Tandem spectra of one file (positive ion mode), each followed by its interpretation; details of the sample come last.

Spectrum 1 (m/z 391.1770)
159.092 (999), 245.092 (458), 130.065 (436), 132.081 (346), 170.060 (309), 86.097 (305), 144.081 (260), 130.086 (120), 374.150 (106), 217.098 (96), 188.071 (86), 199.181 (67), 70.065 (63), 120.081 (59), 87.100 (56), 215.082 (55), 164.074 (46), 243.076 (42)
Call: Putatively H-trp-trp-oh (C22H22N4O3, [M+H]+): NC(Cc1c[nH]c2ccccc12)C(=O)NC(Cc1c[nH]c2ccccc12)C(=O)O. (Organic acids and derivatives > Carboxylic acids and derivatives). RT = 8.4 min.
Peaks: 70.065 C4H8N+; 86.097 C5H12N+; 120.081 C8H10N+; 130.065 C9H8N+ indolylmethyl (quinolinium); 132.081 C9H10N+ (piece *Cc1c[nH]c2ccccc12); 144.081 C10H10N+; 159.092 C10H11N2+ tryptophan immonium; 170.060 C11H8NO+; 188.071 C11H10NO2+ (piece *C(Cc1c[nH]c2ccccc12)C(=O)O); 215.082 C12H11N2O2+; 217.098 C12H13N2O2+; 243.076 C13H11N2O3+; 245.092 C13H13N2O3+; 374.150 C22H20N3O3+ (NH3 lost)

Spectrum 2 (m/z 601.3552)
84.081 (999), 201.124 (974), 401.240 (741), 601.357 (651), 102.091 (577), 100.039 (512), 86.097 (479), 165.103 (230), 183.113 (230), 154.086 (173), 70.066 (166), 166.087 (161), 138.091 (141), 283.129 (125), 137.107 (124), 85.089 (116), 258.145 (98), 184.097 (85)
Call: Level 2: deferrioxamine E | C27H48N6O9 | [M+H]+ | O=C1CCC(=O)N(O)CCCCCNC(=O)CCC(=O)N(O)CCCCCNC(=O)CCC(=O)N(O)CCCCCN1. RT = 8.5 min.
Peaks: 70.066 C4H8N+; 84.081 C5H10N+; 86.097 C5H12N+; 100.039 C4H6NO2+; 102.091 C5H12NO+; 137.107 C8H13N2+; 138.091 C8H12NO+; 154.086 C8H12NO2+; 165.103 C9H13N2O+; 166.087 C9H12NO2+; 183.113 C9H15N2O2+; 184.097 C9H14NO3+; 201.124 C9H17N2O3+; 283.129 C13H19N2O5+; 401.240 C18H33N4O6+; 601.357 C27H49N6O9+ precursor

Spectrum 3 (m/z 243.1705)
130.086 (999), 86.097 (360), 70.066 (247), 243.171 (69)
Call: Likely formula C12H22N2O3 ([M+H]+, ion C12H23N2O3+). Class: Carboxylic acids and derivatives. Confidence 0.98. RT = 7.8 min.
Peaks: 70.066 C4H8N+; 86.097 C5H12N+; 130.086 C6H12NO2+; 243.171 C12H23N2O3+ precursor

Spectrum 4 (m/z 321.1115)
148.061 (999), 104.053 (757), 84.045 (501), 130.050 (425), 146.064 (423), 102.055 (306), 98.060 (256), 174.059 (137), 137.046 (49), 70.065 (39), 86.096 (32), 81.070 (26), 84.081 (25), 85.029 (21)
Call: Likely formula C12H20N2O6S ([M+H]+, ion C12H21N2O6S+). Class: Carboxylic acids and derivatives. Confidence 0.97. RT = 8.5 min.
Ranked candidates for C12H20N2O6S [M+H]+: 23% CSCCC(NC(C)=O)C(=O)NC(CCC(=O)O)C(=O)O (in silico); 77% none of these
Peaks: 84.045 C4H6NO+; 98.060 C5H8NO+; 102.055 C4H8NO2+; 104.053 C4H10NS+; 130.050 C5H8NO3+; 146.064 C6H12NOS+; 148.061 C5H10NO4+; 174.059 C7H12NO2S+

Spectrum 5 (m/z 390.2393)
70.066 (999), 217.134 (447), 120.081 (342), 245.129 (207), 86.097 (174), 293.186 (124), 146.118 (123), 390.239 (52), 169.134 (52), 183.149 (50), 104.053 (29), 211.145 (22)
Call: Likely formula C21H31N3O4 ([M+H]+, ion C21H32N3O4+). Class: Carboxylic acids and derivatives. Confidence 0.99. RT = 8.6 min.
Ranked candidates for C21H31N3O4 [M+H]+: 11% COC(=O)C(CC(C)C)NC(=O)C(Cc1ccccc1)NC(=O)C1CCCN1 (in silico); 6% CCC(C)C(NC(=O)C(Cc1ccccc1)NC(=O)C1CCCN1)C(=O)OC (in silico); 83% none of these
Peaks: 70.066 C4H8N+; 86.097 C5H12N+; 120.081 C8H10N+; 146.118 C7H16NO2+; 169.134 C9H17N2O+; 183.149 C10H19N2O+; 217.134 C13H17N2O+; 245.129 C14H17N2O2+; 293.186 C16H25N2O3+ (C5H7NO lost); 390.239 C21H32N3O4+ precursor

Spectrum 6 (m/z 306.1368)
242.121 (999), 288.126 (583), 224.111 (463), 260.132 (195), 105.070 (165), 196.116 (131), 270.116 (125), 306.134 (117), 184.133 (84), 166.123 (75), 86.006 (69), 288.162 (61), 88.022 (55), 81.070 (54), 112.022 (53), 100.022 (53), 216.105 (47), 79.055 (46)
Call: Likely formula C13H23NO5S ([M+H]+, ion C13H24NO5S+). Class: Carboxylic acids and derivatives. Confidence 0.93. RT = 8.5 min.
Peaks: 79.055 C6H7+; 81.070 C6H9+; 86.006 C3H4NS+; 88.022 C3H6NS+; 100.022 C4H6NS+; 105.070 C8H9+; 112.022 C5H6NS+; 166.123 C10H16NO+; 184.133 C10H18NO2+; 196.116 C11H18NS+; 216.105 C10H18NO2S+ (C3H6O3 lost); 224.111 C12H18NOS+ (CH6O4 lost); 242.121 C12H20NO2S+ (CH2O2 + H2O lost); 260.132 C12H22NO3S+ (CH2O2 lost); 270.116 C13H20NO3S+ (2 H2O lost); 288.126 C13H22NO4S+ (H2O lost); 306.134 C13H24NO5S+ precursor

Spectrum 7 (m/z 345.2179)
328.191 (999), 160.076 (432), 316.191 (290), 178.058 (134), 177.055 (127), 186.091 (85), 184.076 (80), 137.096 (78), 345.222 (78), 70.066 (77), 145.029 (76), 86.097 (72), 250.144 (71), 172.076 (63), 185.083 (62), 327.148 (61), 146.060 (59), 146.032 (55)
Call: Composition C20H29N2O3+; not identified further. Confidence 0.98. RT = 8.5 min.
Peaks: 70.066 C4H8N+; 86.097 C5H12N+; 137.096 C9H13O+; 145.029 C9H5O2+; 146.060 C9H8NO+; 160.076 C10H10NO+; 172.076 C11H10NO+; 177.055 C10H9O3+; 184.076 C12H10NO+; 186.091 C12H12NO+; 250.144 C14H20NO3+ (C6H9N lost); 316.191 C19H26NO3+ (CH3N lost); 328.191 C20H26NO3+ (NH3 lost)

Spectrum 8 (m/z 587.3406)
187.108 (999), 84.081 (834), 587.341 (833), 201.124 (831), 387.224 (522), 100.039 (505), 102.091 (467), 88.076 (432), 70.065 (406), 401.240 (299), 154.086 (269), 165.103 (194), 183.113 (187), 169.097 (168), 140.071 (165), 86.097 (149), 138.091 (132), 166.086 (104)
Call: [M+H]+, C26H46N6O9, C1CC(=O)N(O)CCCCCNC(=O)CCC(=O)N(O)CCCCNC(=O)CCC(=O)N(O)CCCCCNC1=O, desmethylenylnocardamine [level 2]. Belongs to Phenylpropanoids and polyketides > Macrolactams. RT = 8.4 min.
Peaks: 70.065 C4H8N+; 84.081 C5H10N+; 86.097 C5H12N+; 88.076 C4H10NO+; 100.039 C4H6NO2+; 102.091 C5H12NO+; 138.091 C8H12NO+; 140.071 C7H10NO2+; 154.086 C8H12NO2+; 165.103 C9H13N2O+; 166.086 C9H12NO2+; 169.097 C8H13N2O2+; 183.113 C9H15N2O2+; 187.108 C8H15N2O3+; 201.124 C9H17N2O3+; 387.224 C17H31N4O6+; 401.240 C18H33N4O6+; 587.341 C26H47N6O9+ precursor

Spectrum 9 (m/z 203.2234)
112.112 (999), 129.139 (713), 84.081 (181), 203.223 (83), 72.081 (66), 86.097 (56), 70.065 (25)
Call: Putatively Spermine (C10H26N4, [M+H]+): NCCCNCCCCNCCCN. RT = 7.8 min.
Peaks: 70.065 C4H8N+; 72.081 C4H10N+; 84.081 C5H10N+; 129.139 C7H17N2+ (piece *CCCCNCCCN); 203.223 C10H27N4+ precursor

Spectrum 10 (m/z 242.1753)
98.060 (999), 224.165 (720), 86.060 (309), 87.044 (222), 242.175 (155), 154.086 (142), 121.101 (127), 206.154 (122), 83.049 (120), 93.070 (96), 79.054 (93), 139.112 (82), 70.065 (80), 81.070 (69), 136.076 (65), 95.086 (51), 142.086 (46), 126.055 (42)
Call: Likely formula C13H23NO3 ([M+H]+, ion C13H24NO3+). Confidence 0.83. RT = 8.4 min.
Peaks: 70.065 C4H8N+; 79.054 C6H7+; 81.070 C6H9+; 83.049 C5H7O+; 86.060 C4H8NO+; 87.044 C4H7O2+; 93.070 C7H9+; 95.086 C7H11+; 98.060 C5H8NO+; 121.101 C9H13+; 126.055 C6H8NO2+; 139.112 C9H15O+; 142.086 C7H12NO2+; 154.086 C8H12NO2+ (C5H12O lost); 206.154 C13H20NO+ (2 H2O lost); 224.165 C13H22NO2+ (H2O lost); 242.175 C13H24NO3+ precursor

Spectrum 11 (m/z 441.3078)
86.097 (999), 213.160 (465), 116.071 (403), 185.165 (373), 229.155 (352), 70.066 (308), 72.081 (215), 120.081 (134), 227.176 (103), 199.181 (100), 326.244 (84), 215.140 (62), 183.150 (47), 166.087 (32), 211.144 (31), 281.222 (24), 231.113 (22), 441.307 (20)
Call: Likely formula C22H40N4O5 ([M+H]+, ion C22H41N4O5+). Confidence 0.98. RT = 8.2 min.
Peaks: 70.066 C4H8N+; 72.081 C4H10N+; 86.097 C5H12N+; 116.071 C5H10NO2+; 120.081 C8H10N+; 183.150 C10H19N2O+; 185.165 C10H21N2O+; 199.181 C11H23N2O+; 213.160 C11H21N2O2+; 215.140 C10H19N2O3+; 227.176 C12H23N2O2+; 229.155 C11H21N2O3+; 326.244 C17H32N3O3+; 441.307 C22H41N4O5+ precursor

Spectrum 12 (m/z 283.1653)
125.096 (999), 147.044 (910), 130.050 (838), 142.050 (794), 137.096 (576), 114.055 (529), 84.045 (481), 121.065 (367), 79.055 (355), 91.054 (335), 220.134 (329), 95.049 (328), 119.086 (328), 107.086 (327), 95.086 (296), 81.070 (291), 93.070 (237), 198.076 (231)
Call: Tentative composition C14H23N2O4+. Confidence 0.77. RT = 8.6 min.
Peaks: 79.055 C6H7+; 81.070 C6H9+; 84.045 C4H6NO+; 91.054 C7H7+; 93.070 C7H9+; 95.049 C6H7O+; 95.086 C7H11+; 107.086 C8H11+; 114.055 C5H8NO2+; 119.086 C9H11+; 121.065 C8H9O+; 125.096 C8H13O+; 130.050 C5H8NO3+; 137.096 C9H13O+; 142.050 C6H8NO3+; 147.044 C9H7O2+; 198.076 C9H12NO4+ (C5H11N lost); 220.134 C13H18NO2+ (CH5NO2 lost)

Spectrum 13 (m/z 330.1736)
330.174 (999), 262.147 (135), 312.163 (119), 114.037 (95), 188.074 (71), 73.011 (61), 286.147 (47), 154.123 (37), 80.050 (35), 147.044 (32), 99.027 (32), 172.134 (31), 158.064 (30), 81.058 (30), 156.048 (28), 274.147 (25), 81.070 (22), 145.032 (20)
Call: Tentative composition C16H28NO4S+. Confidence 0.53. RT = 8.2 min.
Peaks: 73.011 C3H5S+; 80.050 C5H6N+; 81.070 C6H9+; 99.027 C5H7S+; 114.037 C5H8NS+; 145.032 C6H9O2S+; 147.044 C9H7O2+; 154.123 C9H16NO+; 156.048 C7H10NOS+; 158.064 C7H12NOS+; 172.134 C9H18NO2+; 188.074 C8H14NO2S+; 262.147 C12H24NO3S+ (C4H4O lost); 274.147 C13H24NO3S+ (C3H4O lost); 286.147 C14H24NO3S+ (C2H4O lost); 312.163 C16H26NO3S+ (H2O lost); 330.174 C16H28NO4S+ precursor

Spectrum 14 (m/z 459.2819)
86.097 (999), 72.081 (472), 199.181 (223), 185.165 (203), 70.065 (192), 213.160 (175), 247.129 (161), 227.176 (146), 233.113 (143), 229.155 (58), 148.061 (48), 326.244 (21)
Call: Composition C21H39N4O7+; not identified further. Class: Polypeptides. Confidence 1.00. RT = 7.9 min.
Peaks: 70.065 C4H8N+; 72.081 C4H10N+; 86.097 C5H12N+; 148.061 C5H10NO4+; 185.165 C10H21N2O+; 199.181 C11H23N2O+; 213.160 C11H21N2O2+; 227.176 C12H23N2O2+; 229.155 C11H21N2O3+; 233.113 C9H17N2O5+; 247.129 C10H19N2O5+

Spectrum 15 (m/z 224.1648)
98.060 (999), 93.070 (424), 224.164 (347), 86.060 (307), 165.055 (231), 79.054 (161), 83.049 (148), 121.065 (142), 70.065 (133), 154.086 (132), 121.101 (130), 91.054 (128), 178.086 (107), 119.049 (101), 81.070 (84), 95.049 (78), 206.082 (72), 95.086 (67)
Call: Composition C13H22NO2+; not identified further. Confidence 0.99. Possibly an in-source product of scan 10. RT = 8.5 min.
Peaks: 70.065 C4H8N+; 79.054 C6H7+; 81.070 C6H9+; 83.049 C5H7O+; 86.060 C4H8NO+; 91.054 C7H7+; 93.070 C7H9+; 95.049 C6H7O+; 95.086 C7H11+; 98.060 C5H8NO+; 119.049 C8H7O+; 121.065 C8H9O+; 121.101 C9H13+; 154.086 C8H12NO2+ (C5H10 lost); 224.164 C13H22NO2+ precursor

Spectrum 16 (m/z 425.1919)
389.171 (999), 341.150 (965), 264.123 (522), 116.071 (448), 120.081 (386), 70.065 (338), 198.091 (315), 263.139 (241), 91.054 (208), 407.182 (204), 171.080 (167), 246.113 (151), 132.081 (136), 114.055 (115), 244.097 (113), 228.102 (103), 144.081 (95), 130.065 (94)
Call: Likely formula C20H28N2O8 ([M+H]+, ion C20H29N2O8+). Class: Carboxylic acids and derivatives. Confidence 0.96. RT = 7.9 min.
Ranked candidates for C20H28N2O8 [M+H]+: 13% O=C(CNC(Cc1ccccc1)C(=O)N1CCCC1C(=O)O)C(O)C(O)C(O)CO (in silico); 4% O=C(O)C1CCCN1C(=O)C(Cc1ccccc1)NCC1(O)OC(CO)C(O)C1O (in silico); 83% none of these
Peaks: 70.065 C4H8N+; 91.054 C7H7+; 114.055 C5H8NO2+; 116.071 C5H10NO2+; 120.081 C8H10N+; 130.065 C9H8N+; 132.081 C9H10N+; 144.081 C10H10N+; 171.080 C12H11O+; 198.091 C13H12NO+; 228.102 C14H14NO2+; 244.097 C14H14NO3+; 246.113 C14H16NO3+; 263.139 C14H19N2O3+; 264.123 C14H18NO4+; 341.150 C19H21N2O4+ (CH8O4 lost); 389.171 C20H25N2O6+ (2 H2O lost); 407.182 C20H27N2O7+ (H2O lost)

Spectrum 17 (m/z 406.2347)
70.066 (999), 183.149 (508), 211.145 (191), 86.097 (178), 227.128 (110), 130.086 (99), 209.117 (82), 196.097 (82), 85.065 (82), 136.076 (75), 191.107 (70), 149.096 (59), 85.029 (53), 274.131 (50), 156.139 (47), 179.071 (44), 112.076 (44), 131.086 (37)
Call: Likely formula C21H31N3O5 ([M+H]+, ion C21H32N3O5+). Confidence 1.00. RT = 8.2 min.
Peaks: 70.066 C4H8N+; 85.029 C4H5O2+; 85.065 C5H9O+; 86.097 C5H12N+; 112.076 C6H10NO+; 130.086 C6H12NO2+; 136.076 C8H10NO+; 149.096 C10H13O+; 156.139 C9H18NO+; 179.071 C10H11O3+; 183.149 C10H19N2O+; 191.107 C12H15O2+; 196.097 C10H14NO3+; 209.117 C12H17O3+; 211.145 C11H19N2O2+; 227.128 C12H19O4+

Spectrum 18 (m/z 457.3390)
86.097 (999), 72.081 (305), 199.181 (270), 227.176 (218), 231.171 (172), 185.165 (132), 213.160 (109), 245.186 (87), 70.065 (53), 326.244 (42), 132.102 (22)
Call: Likely formula C23H44N4O5 ([M+H]+, ion C23H45N4O5+). Confidence 0.99. RT = 8.4 min.
Peaks: 70.065 C4H8N+; 72.081 C4H10N+; 86.097 C5H12N+; 185.165 C10H21N2O+; 199.181 C11H23N2O+; 213.160 C11H21N2O2+; 227.176 C12H23N2O2+; 231.171 C11H23N2O3+; 245.186 C12H25N2O3+; 326.244 C17H32N3O3+

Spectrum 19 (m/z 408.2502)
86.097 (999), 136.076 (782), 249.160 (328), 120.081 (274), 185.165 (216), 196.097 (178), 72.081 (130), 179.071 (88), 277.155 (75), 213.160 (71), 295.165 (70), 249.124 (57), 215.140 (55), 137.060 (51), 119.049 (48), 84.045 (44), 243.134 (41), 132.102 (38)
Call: Likely formula C21H33N3O5 ([M+H]+, ion C21H34N3O5+). Class: Polypeptides. Confidence 1.00. RT = 8.2 min.
Peaks: 72.081 C4H10N+; 84.045 C4H6NO+; 86.097 C5H12N+; 119.049 C8H7O+; 120.081 C8H10N+; 136.076 C8H10NO+; 137.060 C8H9O2+; 179.071 C10H11O3+; 185.165 C10H21N2O+; 196.097 C10H14NO3+; 213.160 C11H21N2O2+; 215.140 C10H19N2O3+; 243.134 C11H19N2O4+; 249.124 C13H17N2O3+; 249.160 C14H21N2O2+; 277.155 C15H21N2O3+; 295.165 C15H23N2O4+

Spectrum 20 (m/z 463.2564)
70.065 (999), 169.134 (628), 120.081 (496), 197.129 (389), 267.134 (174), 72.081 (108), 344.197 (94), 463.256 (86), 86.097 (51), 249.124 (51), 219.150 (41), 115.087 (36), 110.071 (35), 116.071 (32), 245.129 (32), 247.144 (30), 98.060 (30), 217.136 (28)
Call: Likely formula C23H34N4O6 ([M+H]+, ion C23H35N4O6+). Class: Polypeptides. Confidence 0.99. RT = 7.9 min.
Ranked candidates for C23H34N4O6 [M+H]+: 16% CC(C)C(NC(=O)C1CCCN1)C(=O)NC(Cc1ccccc1)C(=O)NC(C(=O)O)C(C)O (in silico); 84% none of these
Peaks: 70.065 C4H8N+; 72.081 C4H10N+; 86.097 C5H12N+; 120.081 C8H10N+; 169.134 C9H17N2O+; 197.129 C10H17N2O2+; 219.150 C13H19N2O+; 249.124 C13H17N2O3+; 267.134 C13H19N2O4+; 344.197 C19H26N3O3+; 463.256 C23H35N4O6+ precursor

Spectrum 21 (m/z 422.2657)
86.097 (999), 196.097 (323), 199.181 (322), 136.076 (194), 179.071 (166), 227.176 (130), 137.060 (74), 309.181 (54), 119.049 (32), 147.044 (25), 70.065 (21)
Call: Likely formula C22H35N3O5 ([M+H]+, ion C22H36N3O5+). Confidence 1.00. RT = 8.4 min.
Peaks: 86.097 C5H12N+; 136.076 C8H10NO+; 137.060 C8H9O2+; 179.071 C10H11O3+; 196.097 C10H14NO3+; 199.181 C11H23N2O+; 227.176 C12H23N2O2+; 309.181 C16H25N2O4+

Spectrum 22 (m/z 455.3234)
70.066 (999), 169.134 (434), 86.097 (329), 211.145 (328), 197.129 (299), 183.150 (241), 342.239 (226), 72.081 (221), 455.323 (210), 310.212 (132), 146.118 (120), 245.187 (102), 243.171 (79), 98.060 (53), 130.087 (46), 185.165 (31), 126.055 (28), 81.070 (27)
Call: Likely formula C23H42N4O5 ([M+H]+, ion C23H43N4O5+). Class: Polypeptides. Confidence 1.00. RT = 8.6 min.
Peaks: 70.066 C4H8N+; 72.081 C4H10N+; 86.097 C5H12N+; 98.060 C5H8NO+; 130.087 C6H12NO2+; 146.118 C7H16NO2+; 169.134 C9H17N2O+; 183.150 C10H19N2O+; 197.129 C10H17N2O2+; 211.145 C11H19N2O2+; 243.171 C12H23N2O3+; 245.187 C12H25N2O3+; 310.212 C16H28N3O3+; 342.239 C17H32N3O4+; 455.323 C23H43N4O5+ precursor

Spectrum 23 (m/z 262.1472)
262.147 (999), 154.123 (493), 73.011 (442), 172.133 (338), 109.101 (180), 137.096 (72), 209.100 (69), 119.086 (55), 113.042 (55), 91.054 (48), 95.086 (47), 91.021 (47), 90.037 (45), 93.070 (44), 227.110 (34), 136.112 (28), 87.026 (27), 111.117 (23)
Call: Composition C12H24NO3S+; not identified further. Confidence 0.94. RT = 8.0 min.
Peaks: 73.011 C3H5S+; 87.026 C4H7S+; 90.037 C3H8NS+; 91.021 C3H7OS+; 91.054 C7H7+; 93.070 C7H9+; 95.086 C7H11+; 109.101 C8H13+; 111.117 C8H15+; 113.042 C6H9S+; 119.086 C9H11+; 136.112 C9H14N+; 137.096 C9H13O+; 154.123 C9H16NO+; 172.133 C9H18NO2+ (C3H6OS lost); 209.100 C12H17OS+ (2 H2O + NH3 lost); 227.110 C12H19O2S+ (H2O + NH3 lost); 262.147 C12H24NO3S+ precursor

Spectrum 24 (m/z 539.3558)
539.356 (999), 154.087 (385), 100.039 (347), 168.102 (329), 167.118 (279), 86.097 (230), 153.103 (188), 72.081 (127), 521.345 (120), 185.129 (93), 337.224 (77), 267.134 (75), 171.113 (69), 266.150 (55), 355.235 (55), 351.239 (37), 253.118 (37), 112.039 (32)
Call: Likely formula C26H46N6O6 ([M+H]+, ion C26H47N6O6+). Class: Lactams. Confidence 0.91. RT = 8.1 min.
Ranked candidates for C26H46N6O6 [M+H]+: 19% O=C1CCC(=O)NCCCCCNC(=O)CCC(=O)NCCCCNC(=O)CCC(=O)NCCCCCN1 (in silico); 81% none of these
Peaks: 72.081 C4H10N+; 86.097 C5H12N+; 100.039 C4H6NO2+; 112.039 C5H6NO2+; 153.103 C8H13N2O+; 154.087 C8H12NO2+; 167.118 C9H15N2O+; 168.102 C9H14NO2+; 171.113 C8H15N2O2+; 185.129 C9H17N2O2+; 253.118 C12H17N2O4+; 266.150 C13H20N3O3+; 267.134 C13H19N2O4+; 337.224 C17H29N4O3+; 351.239 C18H31N4O3+; 355.235 C17H31N4O4+; 521.345 C26H45N6O5+ (H2O lost); 539.356 C26H47N6O6+ precursor

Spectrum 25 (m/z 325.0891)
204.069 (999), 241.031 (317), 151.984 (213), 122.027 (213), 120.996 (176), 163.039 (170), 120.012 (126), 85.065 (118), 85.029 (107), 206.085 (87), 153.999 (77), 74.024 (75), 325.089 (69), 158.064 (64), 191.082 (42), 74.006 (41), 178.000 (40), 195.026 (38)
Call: Likely formula C11H20N2O5S2 ([M+H]+, ion C11H21N2O5S2+). Class: Carboxylic acids and derivatives. Confidence 0.96. RT = 8.3 min.
Ranked candidates for C11H20N2O5S2 [M+H]+: 22% CCCCC(=O)NC(CSSCC(N)C(=O)O)C(=O)O (in silico); 78% none of these
Peaks: 74.006 C2H4NS+; 74.024 C2H4NO2+; 85.029 C4H5O2+; 85.065 C5H9O+; 120.012 C3H6NO2S+; 120.996 C3H5O3S+; 122.027 C3H8NO2S+; 151.984 C3H6NO2S2+; 153.999 C3H8NO2S2+; 158.064 C7H12NOS+; 163.039 C9H7O3+; 191.082 C10H11N2O2+; 204.069 C8H14NO3S+; 206.085 C8H16NO3S+; 241.031 C6H13N2O4S2+ (C5H8O lost); 325.089 C11H21N2O5S2+ precursor

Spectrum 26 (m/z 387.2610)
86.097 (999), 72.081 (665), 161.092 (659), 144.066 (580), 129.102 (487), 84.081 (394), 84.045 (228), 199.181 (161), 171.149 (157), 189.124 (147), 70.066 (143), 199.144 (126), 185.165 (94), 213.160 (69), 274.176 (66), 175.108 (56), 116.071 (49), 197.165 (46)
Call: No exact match. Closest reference: isoleucylisoleucyllysine, CCC(C)C(N)C(=O)NC(C(=O)NC(CCCCN)C(=O)O)C(C)CC ([M+H]+ 373.2809), shifted by +13.9793 (+O -H2). 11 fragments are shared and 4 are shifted. That gives C18H34N4O5 ([M+H]+). Reads as CH2 oxidized to a carbonyl. Treat the relationship as a lead only. RT = 7.8 min.
Peaks: 70.066 C4H8N+; 72.081 C4H10N+; 84.045 C4H6NO+; 84.081 C5H10N+; 86.097 C5H12N+; 116.071 C5H10NO2+; 129.102 C6H13N2O+; 144.066 C6H10NO3+; 161.092 C6H13N2O3+; 199.181 C11H23N2O+; 213.160 C11H21N2O2+; 274.176 C12H24N3O4+

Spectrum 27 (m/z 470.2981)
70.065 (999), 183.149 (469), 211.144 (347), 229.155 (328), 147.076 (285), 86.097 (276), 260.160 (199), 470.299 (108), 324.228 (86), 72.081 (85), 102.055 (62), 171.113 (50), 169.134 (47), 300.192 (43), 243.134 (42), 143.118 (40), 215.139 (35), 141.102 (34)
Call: Likely formula C22H39N5O6 ([M+H]+, ion C22H40N5O6+). Class: Polypeptides. Confidence 0.96. RT = 7.9 min.
Peaks: 70.065 C4H8N+; 72.081 C4H10N+; 86.097 C5H12N+; 102.055 C4H8NO2+; 143.118 C7H15N2O+; 147.076 C5H11N2O3+; 169.134 C9H17N2O+; 171.113 C8H15N2O2+; 183.149 C10H19N2O+; 211.144 C11H19N2O2+; 229.155 C11H21N2O3+; 243.134 C11H19N2O4+; 260.160 C11H22N3O4+; 300.192 C14H26N3O4+; 324.228 C17H30N3O3+; 470.299 C22H40N5O6+ precursor

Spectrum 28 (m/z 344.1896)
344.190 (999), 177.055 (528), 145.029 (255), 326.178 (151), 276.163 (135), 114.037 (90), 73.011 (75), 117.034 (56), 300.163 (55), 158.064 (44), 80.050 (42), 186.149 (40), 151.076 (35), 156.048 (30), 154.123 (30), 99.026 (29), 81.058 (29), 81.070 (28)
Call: Tentative composition C17H30NO4S+. Confidence 0.55. RT = 8.6 min.
Peaks: 73.011 C3H5S+; 80.050 C5H6N+; 81.070 C6H9+; 99.026 C5H7S+; 114.037 C5H8NS+; 117.034 C8H5O+; 145.029 C9H5O2+; 151.076 C9H11O2+; 154.123 C9H16NO+; 156.048 C7H10NOS+; 158.064 C7H12NOS+; 177.055 C10H9O3+; 186.149 C10H20NO2+; 276.163 C13H26NO3S+ (C4H4O lost); 300.163 C15H26NO3S+ (C2H4O lost); 326.178 C17H28NO3S+ (H2O lost); 344.190 C17H30NO4S+ precursor

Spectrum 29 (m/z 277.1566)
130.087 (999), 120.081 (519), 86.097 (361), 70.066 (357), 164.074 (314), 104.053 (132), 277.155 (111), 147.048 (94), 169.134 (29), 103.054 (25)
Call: Likely formula C15H20N2O3 ([M+H]+, ion C15H21N2O3+). Class: Carboxylic acids and derivatives. Confidence 0.94. RT = 8.0 min.
Ranked candidates for C15H20N2O3 [M+H]+: 14% COC(=O)C1CCCN1C(=O)C(N)Cc1ccccc1 (in silico); 86% none of these
Peaks: 70.066 C4H8N+; 86.097 C5H12N+; 120.081 C8H10N+; 130.087 C6H12NO2+; 277.155 C15H21N2O3+ precursor

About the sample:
Organism or sample type: Solanum lycopersicum
Acquired on: Q Exactive
Method: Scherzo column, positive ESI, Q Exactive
Material: Placenta
Extract: methanol-water (1:1)
Data set: Tomato Endophyte Positive Mode
Keywords: Tomato, Endophyte
